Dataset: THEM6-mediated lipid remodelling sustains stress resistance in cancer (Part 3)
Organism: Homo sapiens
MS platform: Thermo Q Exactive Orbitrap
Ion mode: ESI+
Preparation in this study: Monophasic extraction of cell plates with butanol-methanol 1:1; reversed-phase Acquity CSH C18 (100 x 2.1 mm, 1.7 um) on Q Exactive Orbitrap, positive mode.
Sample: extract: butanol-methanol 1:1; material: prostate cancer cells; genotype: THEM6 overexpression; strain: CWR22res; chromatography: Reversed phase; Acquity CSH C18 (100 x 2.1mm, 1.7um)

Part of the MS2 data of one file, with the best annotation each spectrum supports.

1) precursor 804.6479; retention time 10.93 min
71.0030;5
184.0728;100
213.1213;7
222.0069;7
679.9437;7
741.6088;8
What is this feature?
PC 37:0, C45H90NO8P, [M+H]+; phosphatidylcholine by its class-specific fragments. Sum composition; the individual chains are not resolved.
Peak assignments: m/z 184.0728 C5H15NO4P+

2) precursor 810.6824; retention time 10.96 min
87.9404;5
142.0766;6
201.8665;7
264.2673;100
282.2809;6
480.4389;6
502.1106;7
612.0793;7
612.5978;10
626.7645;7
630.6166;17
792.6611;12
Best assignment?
Fragments are those of a hexosylceramide. Mass fits HexCer 18:1;O2/24:1, C48H91NO8, as [M+H]+.
Peak assignments: m/z 630.6166 C42H80NO2+; m/z 480.4389 C30H58NO3+; m/z 264.2673 C18H34N+

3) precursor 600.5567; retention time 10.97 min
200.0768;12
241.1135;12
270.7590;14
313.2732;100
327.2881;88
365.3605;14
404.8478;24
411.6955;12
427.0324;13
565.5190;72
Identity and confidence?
Fragments are those of a diacylglycerol. Mass fits DG 16:0_17:0, C36H70O5, as [M+NH4]+.
Peak assignments: m/z 565.5190 C36H69O4+ loss of H2O + NH3; m/z 327.2881 C20H39O3+; m/z 313.2732 C19H37O3+

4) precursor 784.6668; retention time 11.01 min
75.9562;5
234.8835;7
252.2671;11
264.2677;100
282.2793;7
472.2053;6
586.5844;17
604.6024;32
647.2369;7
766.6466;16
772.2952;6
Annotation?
hexosylceramide; HexCer 18:1;O2/22:0; C46H89NO8; [M+H]+. Double-bond positions are not determined.
Peak assignments: m/z 604.6024 C40H78NO2+; m/z 282.2793 C18H36NO+; m/z 264.2677 C18H34N+; m/z 252.2671 C17H34N+

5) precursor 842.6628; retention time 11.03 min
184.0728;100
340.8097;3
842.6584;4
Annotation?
Likely formula C48H92NO8P ([M+H]+, ion C48H93NO8P+). Class: Glycerophospholipids.
Peak assignments: m/z 842.6584 C48H93NO8P+ (precursor); m/z 184.0728 C5H15NO4P+

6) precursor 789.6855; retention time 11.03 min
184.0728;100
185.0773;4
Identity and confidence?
SM 40:0;O2, C45H93N2O6P, [M+H]+; sphingomyelin by its class-specific fragments.
Peak assignments: m/z 184.0728 C5H15NO4P+

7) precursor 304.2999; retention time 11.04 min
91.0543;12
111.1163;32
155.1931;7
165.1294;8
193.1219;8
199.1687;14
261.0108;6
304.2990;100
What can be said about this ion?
Composition C21H38N+; not identified further.
Peak assignments: m/z 304.2990 C21H38N+ (precursor); m/z 111.1163 C8H15+; m/z 91.0543 C7H7+

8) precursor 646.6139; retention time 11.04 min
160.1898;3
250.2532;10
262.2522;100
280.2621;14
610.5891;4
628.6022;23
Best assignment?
Likely formula C42H79NO3 ([M+H]+, ion C42H80NO3+). Class: Fatty Acyls.
Peak assignments: m/z 628.6022 C42H78NO2+ loss of H2O; m/z 610.5891 C42H76NO+ loss of 2 H2O; m/z 280.2621 C18H34NO+; m/z 262.2522 C18H32N+; m/z 250.2532 C17H32N+

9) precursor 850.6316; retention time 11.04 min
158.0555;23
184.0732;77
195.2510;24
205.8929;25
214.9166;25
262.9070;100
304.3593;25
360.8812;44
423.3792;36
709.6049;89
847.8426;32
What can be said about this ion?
Precursor ion composition C49H89NO8P+; no structure assigned.
Peak assignments: m/z 184.0732 C5H15NO4P+

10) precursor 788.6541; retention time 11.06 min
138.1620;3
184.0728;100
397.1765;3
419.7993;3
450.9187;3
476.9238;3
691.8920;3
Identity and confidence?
[M+H]+ of PC O-37:1, C45H90NO7P (rule-based lipid annotation).
Peak assignments: m/z 184.0728 C5H15NO4P+

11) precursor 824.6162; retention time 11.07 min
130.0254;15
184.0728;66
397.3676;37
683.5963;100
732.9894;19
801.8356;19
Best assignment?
Composition C47H87NO8P+; not identified further. Class: Glycerophospholipids.
Peak assignments: m/z 683.5963 C45H79O4+; m/z 397.3676 C25H49O3+; m/z 184.0728 C5H15NO4P+; m/z 130.0254 CH9NO4P+

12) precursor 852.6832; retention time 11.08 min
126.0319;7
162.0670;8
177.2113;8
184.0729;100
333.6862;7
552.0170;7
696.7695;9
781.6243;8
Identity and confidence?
Level 3: PC O-42:4 | C50H94NO7P | [M+H]+.
Peak assignments: m/z 781.6243 C50H86O4P+ loss of H9NO3; m/z 184.0729 C5H15NO4P+; m/z 126.0319 C2H9NO3P+
